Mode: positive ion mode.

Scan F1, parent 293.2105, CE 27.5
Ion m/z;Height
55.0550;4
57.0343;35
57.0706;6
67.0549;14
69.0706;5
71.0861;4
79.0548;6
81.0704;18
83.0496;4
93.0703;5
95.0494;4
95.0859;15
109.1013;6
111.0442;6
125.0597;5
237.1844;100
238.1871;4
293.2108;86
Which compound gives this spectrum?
The ion is C18H29O3+. Estimated probability 0.94.
Peaks:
- 57.0343 = C3H5O+
- 57.0706 = C4H9+
- 67.0549 = C5H7+
- 69.0706 = C5H9+
- 71.0861 = C5H11+
- 79.0548 = C6H7+
- 81.0704 = C6H9+
- 93.0703 = C7H9+
- 95.0859 = C7H11+
- 109.1013 = C8H13+
- 111.0442 = C6H7O2+
- 125.0597 = C7H9O2+
- 237.1844 = C15H25O2+
- 293.2108 = C18H29O3+ (precursor)

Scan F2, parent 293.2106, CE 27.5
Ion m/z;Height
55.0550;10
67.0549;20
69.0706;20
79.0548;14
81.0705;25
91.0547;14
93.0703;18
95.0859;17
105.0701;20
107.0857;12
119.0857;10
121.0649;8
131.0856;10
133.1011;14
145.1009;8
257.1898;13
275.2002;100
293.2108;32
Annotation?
C18H29O3+; most likely C18H28O3 as [M+H]+. No structure assigned. Estimated probability 0.82.
Peaks:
- 55.0550 = C4H7+
- 67.0549 = C5H7+
- 69.0706 = C5H9+
- 79.0548 = C6H7+
- 81.0705 = C6H9+
- 91.0547 = C7H7+
- 93.0703 = C7H9+
- 95.0859 = C7H11+
- 105.0701 = C8H9+
- 107.0857 = C8H11+
- 119.0857 = C9H11+
- 121.0649 = C8H9O+
- 131.0856 = C10H11+
- 133.1011 = C10H13+
- 145.1009 = C11H13+
- 257.1898 = C18H25O+
- 275.2002 = C18H27O2+
- 293.2108 = C18H29O3+ (precursor)

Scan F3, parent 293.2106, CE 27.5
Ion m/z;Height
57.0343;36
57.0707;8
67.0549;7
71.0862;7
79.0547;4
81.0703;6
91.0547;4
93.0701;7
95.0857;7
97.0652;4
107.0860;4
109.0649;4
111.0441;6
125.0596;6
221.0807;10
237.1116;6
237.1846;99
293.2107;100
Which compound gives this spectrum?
The ion is C18H29O3+. Estimated probability 0.94.
Peaks:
- 57.0343 = C3H5O+
- 57.0707 = C4H9+
- 67.0549 = C5H7+
- 71.0862 = C5H11+
- 79.0547 = C6H7+
- 81.0703 = C6H9+
- 91.0547 = C7H7+
- 93.0701 = C7H9+
- 95.0857 = C7H11+
- 97.0652 = C6H9O+
- 107.0860 = C8H11+
- 109.0649 = C7H9O+
- 111.0441 = C6H7O2+
- 125.0596 = C7H9O2+
- 237.1846 = C15H25O2+
- 293.2107 = C18H29O3+ (precursor)

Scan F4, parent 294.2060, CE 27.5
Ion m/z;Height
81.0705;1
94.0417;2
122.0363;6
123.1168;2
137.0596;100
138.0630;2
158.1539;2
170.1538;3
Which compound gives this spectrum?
The ion is C17H28NO3+. Estimated probability 1.00.
Peaks:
- 137.0596 = C8H9O2+

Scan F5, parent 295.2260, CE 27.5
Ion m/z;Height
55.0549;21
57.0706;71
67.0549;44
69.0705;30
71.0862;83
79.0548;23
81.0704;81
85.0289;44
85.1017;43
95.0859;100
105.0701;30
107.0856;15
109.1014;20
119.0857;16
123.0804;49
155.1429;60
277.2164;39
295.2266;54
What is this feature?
The ion is C18H31O3+. Estimated probability 1.00.
Peaks:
- 55.0549 = C4H7+
- 57.0706 = C4H9+
- 67.0549 = C5H7+
- 69.0705 = C5H9+
- 71.0862 = C5H11+
- 79.0548 = C6H7+
- 81.0704 = C6H9+
- 85.0289 = C4H5O2+
- 85.1017 = C6H13+
- 95.0859 = C7H11+
- 105.0701 = C8H9+
- 107.0856 = C8H11+
- 109.1014 = C8H13+
- 119.0857 = C9H11+
- 123.0804 = C8H11O+
- 155.1429 = C10H19O+
- 277.2164 = C18H29O2+
- 295.2266 = C18H31O3+ (precursor)

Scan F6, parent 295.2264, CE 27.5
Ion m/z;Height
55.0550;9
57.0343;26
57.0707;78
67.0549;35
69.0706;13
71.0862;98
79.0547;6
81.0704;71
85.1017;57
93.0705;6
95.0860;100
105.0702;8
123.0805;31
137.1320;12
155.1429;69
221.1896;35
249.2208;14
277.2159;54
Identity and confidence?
The ion is C18H31O3+. Estimated probability 0.95.
Peaks:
- 55.0550 = C4H7+
- 57.0343 = C3H5O+
- 57.0707 = C4H9+
- 67.0549 = C5H7+
- 69.0706 = C5H9+
- 71.0862 = C5H11+
- 79.0547 = C6H7+
- 81.0704 = C6H9+
- 85.1017 = C6H13+
- 93.0705 = C7H9+
- 95.0860 = C7H11+
- 105.0702 = C8H9+
- 123.0805 = C8H11O+
- 137.1320 = C10H17+
- 155.1429 = C10H19O+
- 221.1896 = C15H25O+
- 249.2208 = C17H29O+
- 277.2159 = C18H29O2+

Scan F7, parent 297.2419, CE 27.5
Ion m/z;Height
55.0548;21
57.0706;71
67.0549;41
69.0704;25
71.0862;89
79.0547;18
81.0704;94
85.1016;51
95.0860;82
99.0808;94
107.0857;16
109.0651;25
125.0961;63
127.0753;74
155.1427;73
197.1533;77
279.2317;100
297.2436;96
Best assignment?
The ion is C18H33O3+. Estimated probability 0.99.
Peaks:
- 55.0548 = C4H7+
- 57.0706 = C4H9+
- 67.0549 = C5H7+
- 69.0704 = C5H9+
- 71.0862 = C5H11+
- 79.0547 = C6H7+
- 81.0704 = C6H9+
- 85.1016 = C6H13+
- 95.0860 = C7H11+
- 99.0808 = C6H11O+
- 107.0857 = C8H11+
- 109.0651 = C7H9O+
- 125.0961 = C8H13O+
- 127.0753 = C7H11O2+
- 155.1427 = C10H19O+
- 197.1533 = C12H21O2+
- 279.2317 = C18H31O2+
- 297.2436 = C18H33O3+ (precursor)

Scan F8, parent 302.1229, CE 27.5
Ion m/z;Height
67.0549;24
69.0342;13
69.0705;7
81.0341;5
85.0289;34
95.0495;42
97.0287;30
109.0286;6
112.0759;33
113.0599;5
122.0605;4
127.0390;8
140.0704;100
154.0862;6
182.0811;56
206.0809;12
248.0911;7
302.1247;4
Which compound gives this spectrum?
The ion is C13H20NO7+. Estimated probability 1.00.
Peaks:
- 67.0549 = C5H7+
- 69.0342 = C4H5O+
- 69.0705 = C5H9+
- 81.0341 = C5H5O+
- 85.0289 = C4H5O2+
- 95.0495 = C6H7O+
- 97.0287 = C5H5O2+
- 109.0286 = C6H5O2+
- 112.0759 = C6H10NO+
- 113.0599 = C6H9O2+
- 122.0605 = C7H8NO+
- 127.0390 = C6H7O3+
- 140.0704 = C7H10NO2+
- 154.0862 = C8H12NO2+
- 182.0811 = C9H12NO3+
- 206.0809 = C11H12NO3+
- 248.0911 = C13H14NO4+
- 302.1247 = C13H20NO7+ (precursor)

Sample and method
Species named by the depositors: Houttuynia cordata
MS platform: Q Exactive
Data set: Reference metabolome of Houttuynia cordata, several tissues, redundant spectra removed
